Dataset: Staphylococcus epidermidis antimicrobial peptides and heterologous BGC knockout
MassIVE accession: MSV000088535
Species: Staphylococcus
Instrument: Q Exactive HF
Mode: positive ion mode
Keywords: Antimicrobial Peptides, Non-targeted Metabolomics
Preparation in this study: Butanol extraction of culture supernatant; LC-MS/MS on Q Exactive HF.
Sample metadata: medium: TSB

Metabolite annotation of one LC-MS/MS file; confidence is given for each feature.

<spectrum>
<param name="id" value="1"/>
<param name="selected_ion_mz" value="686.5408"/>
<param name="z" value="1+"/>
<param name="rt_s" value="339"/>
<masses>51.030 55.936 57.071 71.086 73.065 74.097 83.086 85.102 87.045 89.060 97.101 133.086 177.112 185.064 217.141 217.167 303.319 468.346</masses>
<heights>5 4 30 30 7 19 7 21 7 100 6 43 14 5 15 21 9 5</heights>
<annotation>"" "" "C4H9+" "C5H11+" "C4H9O+" "" "C6H11+" "C6H13+" "C4H7O2+" "C4H9O2+" "C7H13+" "C6H13O3+" "C8H17O4+" "" "" "" "" ""</annotation>
</spectrum>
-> Composition C35H76NO11+; not identified further. Likely class: Organooxygen compounds.

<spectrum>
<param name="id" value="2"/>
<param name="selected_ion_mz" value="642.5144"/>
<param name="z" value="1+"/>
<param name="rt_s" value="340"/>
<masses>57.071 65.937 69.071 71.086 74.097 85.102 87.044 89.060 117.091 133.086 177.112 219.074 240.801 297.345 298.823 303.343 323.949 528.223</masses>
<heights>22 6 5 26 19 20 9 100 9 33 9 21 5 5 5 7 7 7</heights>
<annotation>"C4H9+" "" "C5H9+" "C5H11+" "" "C6H13+" "C4H7O2+" "C4H9O2+" "C6H13O2+" "C6H13O3+" "C8H17O4+" "" "" "" "" "" "" ""</annotation>
</spectrum>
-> Composition C33H72NO10+; not identified further. Likely class: Organooxygen compounds.

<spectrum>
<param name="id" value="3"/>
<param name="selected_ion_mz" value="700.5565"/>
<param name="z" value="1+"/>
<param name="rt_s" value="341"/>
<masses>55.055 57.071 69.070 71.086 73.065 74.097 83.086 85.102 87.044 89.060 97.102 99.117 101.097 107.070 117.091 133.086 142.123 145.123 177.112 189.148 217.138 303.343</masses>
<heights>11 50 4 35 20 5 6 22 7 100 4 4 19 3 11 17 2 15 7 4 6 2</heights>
<annotation>"C4H7+" "C4H9+" "" "C5H11+" "C4H9O+" "" "C6H11+" "C6H13+" "C4H7O2+" "C4H9O2+" "C7H13+" "C7H15+" "C6H13O+" "" "C6H13O2+" "C6H13O3+" "" "C8H17O2+" "C8H17O4+" "" "" ""</annotation>
</spectrum>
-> Ion C36H78NO11+, likely [M+NH4]+ of C36H74O11; structure open. Likely class: Organooxygen compounds.
Possible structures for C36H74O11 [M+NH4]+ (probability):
- CCCCCCCCCCCCCCCCOCCOCCOCCOCCOCCOCCOCCOCCOCCOCCO: 0.51
- not listed: 0.49

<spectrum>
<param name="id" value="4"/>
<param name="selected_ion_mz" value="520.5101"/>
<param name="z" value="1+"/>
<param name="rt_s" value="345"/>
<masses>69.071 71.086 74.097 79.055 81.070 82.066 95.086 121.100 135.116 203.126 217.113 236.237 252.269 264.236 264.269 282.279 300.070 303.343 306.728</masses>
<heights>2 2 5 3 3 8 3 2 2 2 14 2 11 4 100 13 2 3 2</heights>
<annotation>"" "" "C4H12N+" "" "" "C5H8N+" "" "" "" "" "" "" "C17H34N+" "" "C18H34N+" "C18H36NO+" "" "" ""</annotation>
</spectrum>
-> Head-group and chain ions give ceramide: Cer 18:1;O2/16:0, C34H67NO3, [M+H-H2O]+.

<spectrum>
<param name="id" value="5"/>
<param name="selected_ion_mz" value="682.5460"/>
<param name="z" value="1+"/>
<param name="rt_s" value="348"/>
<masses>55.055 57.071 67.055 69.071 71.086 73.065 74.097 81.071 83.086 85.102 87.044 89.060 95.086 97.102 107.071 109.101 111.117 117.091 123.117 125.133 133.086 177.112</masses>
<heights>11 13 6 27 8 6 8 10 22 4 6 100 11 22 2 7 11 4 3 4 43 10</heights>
<annotation>"C4H7+" "C4H9+" "C5H7+" "C5H9+" "C5H11+" "C4H9O+" "" "C6H9+" "C6H11+" "" "C4H7O2+" "" "C7H11+" "C7H13+" "" "C8H13+" "C8H15+" "C6H13O2+" "" "" "" ""</annotation>
</spectrum>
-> Ion C36H76NO10+, likely [M+NH4]+ of C36H72O10; structure open. Likely class: Organooxygen compounds.
Possible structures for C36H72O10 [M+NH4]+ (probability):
- CCCCCCCCC=CCCCCCCCCOCCOCCOCCOCCOCCOCCOCCOCCOCCO: 0.49
- not listed: 0.51

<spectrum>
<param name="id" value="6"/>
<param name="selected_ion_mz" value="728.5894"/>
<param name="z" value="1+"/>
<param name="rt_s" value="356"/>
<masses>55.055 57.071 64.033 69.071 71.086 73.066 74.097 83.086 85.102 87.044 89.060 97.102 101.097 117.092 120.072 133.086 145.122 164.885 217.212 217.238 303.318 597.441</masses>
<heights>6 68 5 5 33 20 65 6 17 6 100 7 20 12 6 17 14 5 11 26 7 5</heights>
<annotation>"C4H7+" "C4H9+" "" "C5H9+" "C5H11+" "C4H9O+" "" "C6H11+" "C6H13+" "C4H7O2+" "" "C7H13+" "C6H13O+" "C6H13O2+" "" "" "C8H17O2+" "" "" "" "" ""</annotation>
</spectrum>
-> Composition C38H82NO11+; not identified further. Likely class: Organooxygen compounds.

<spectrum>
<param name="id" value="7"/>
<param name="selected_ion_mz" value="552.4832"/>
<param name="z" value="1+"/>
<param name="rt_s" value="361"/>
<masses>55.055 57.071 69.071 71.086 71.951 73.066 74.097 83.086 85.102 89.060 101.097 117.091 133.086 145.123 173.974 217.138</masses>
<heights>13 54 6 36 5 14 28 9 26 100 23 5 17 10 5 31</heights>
<annotation>"C4H7+" "C4H9+" "C5H9+" "C5H11+" "" "C4H9O+" "" "C6H11+" "C6H13+" "" "C6H13O+" "C6H13O2+" "" "C8H17O2+" "" ""</annotation>
</spectrum>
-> Composition C30H66NO7+; not identified further. Likely class: Organooxygen compounds.

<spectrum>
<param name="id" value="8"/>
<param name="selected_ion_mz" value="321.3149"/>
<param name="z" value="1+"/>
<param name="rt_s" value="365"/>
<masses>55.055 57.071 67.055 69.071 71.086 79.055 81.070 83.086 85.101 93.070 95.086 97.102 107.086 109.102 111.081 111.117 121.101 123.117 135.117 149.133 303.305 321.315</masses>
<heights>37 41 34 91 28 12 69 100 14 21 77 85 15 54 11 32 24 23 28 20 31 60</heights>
<annotation>"C4H7+" "C4H9+" "C5H7+" "C5H9+" "C5H11+" "C6H7+" "C6H9+" "C6H11+" "C6H13+" "C7H9+" "C7H11+" "C7H13+" "C8H11+" "C8H13+" "C7H11O+" "C8H15+" "C9H13+" "C9H15+" "C10H15+" "C11H17+" "C22H39+" "precursor"</annotation>
</spectrum>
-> Composition C22H41O+; not identified further. Likely class: Fatty Acyls.

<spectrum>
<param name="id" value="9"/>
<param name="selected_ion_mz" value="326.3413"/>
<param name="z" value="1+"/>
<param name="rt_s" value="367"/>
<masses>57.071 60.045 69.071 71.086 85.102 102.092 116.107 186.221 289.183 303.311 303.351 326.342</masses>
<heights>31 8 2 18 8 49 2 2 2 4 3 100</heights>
<annotation>"C4H9+" "C2H6NO+" "C5H9+" "C5H11+" "C6H13+" "C5H12NO+" "" "C12H28N+" "" "" "" "precursor"</annotation>
</spectrum>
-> Ion C21H44NO+, likely [M+H]+ of C21H43NO; structure open.
Possible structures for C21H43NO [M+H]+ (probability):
- CCCCCCCCCCCCCCCCNC(=O)CC(C)C (in silico): 0.11
- not listed: 0.89

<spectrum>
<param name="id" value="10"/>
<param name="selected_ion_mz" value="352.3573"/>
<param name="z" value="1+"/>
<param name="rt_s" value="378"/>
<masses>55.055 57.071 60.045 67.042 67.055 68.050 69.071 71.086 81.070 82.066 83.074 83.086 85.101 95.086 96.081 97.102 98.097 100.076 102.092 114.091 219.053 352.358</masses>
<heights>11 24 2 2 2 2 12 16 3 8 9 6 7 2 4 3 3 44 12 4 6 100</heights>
<annotation>"C4H7+" "C4H9+" "C2H6NO+" "" "C5H7+" "C4H6N+" "C5H9+" "C5H11+" "C6H9+" "C5H8N+" "" "C6H11+" "C6H13+" "C7H11+" "C6H10N+" "C7H13+" "C6H12N+" "C5H10NO+" "C5H12NO+" "C6H12NO+" "" "precursor"</annotation>
</spectrum>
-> Composition C23H46NO+; not identified further.

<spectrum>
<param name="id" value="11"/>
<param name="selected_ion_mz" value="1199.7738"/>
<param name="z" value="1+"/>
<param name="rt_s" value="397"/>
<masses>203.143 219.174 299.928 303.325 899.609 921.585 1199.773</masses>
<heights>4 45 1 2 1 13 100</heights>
<annotation>"C14H19O+" "C15H23O+" "" "" "" "C56H82NaO9+" "precursor"</annotation>
</spectrum>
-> C73H108O12, seen as [M+Na]+; assigned to Antioxidant 1010, CC(C)(C)c1cc(CCC(=O)OCC(COC(=O)CCc2cc(C(C)(C)C)c(O)c(C(C)(C)C)c2)(COC(=O)CCc2cc(C(C)(C)C)c(O)c(C(C)(C)C)c2)COC(=O)CCc2cc(C(C)(C)C)c(O)c(C(C)(C)C)c2)cc(C(C)(C)C)c1O.
Possible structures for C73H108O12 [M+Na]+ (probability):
- Antioxidant 1010, CC(C)(C)c1cc(CCC(=O)OCC(COC(=O)CCc2cc(C(C)(C)C)c(O)c(C(C)(C)C)c2)(COC(=O)CCc2cc(C(C)(C)C)c(O)c(C(C)(C)C)c2)COC(=O)CCc2cc(C(C)(C)C)c(O)c(C(C)(C)C)c2)cc(C(C)(C)C)c1O: 0.92
- not listed: 0.08

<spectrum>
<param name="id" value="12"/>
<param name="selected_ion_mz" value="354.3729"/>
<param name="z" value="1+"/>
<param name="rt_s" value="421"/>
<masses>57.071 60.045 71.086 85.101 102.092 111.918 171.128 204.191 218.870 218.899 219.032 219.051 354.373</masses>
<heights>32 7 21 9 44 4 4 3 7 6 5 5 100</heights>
<annotation>"C4H9+" "C2H6NO+" "C5H11+" "C6H13+" "C5H12NO+" "" "" "" "" "" "" "" "precursor"</annotation>
</spectrum>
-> Ion C23H48NO+, likely [M+H]+ of C23H47NO; structure open.
Possible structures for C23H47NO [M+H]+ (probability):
- CCCCCCCCCCCCCCCCCCNC(=O)CC(C)C (in silico): 0.16
- not listed: 0.84
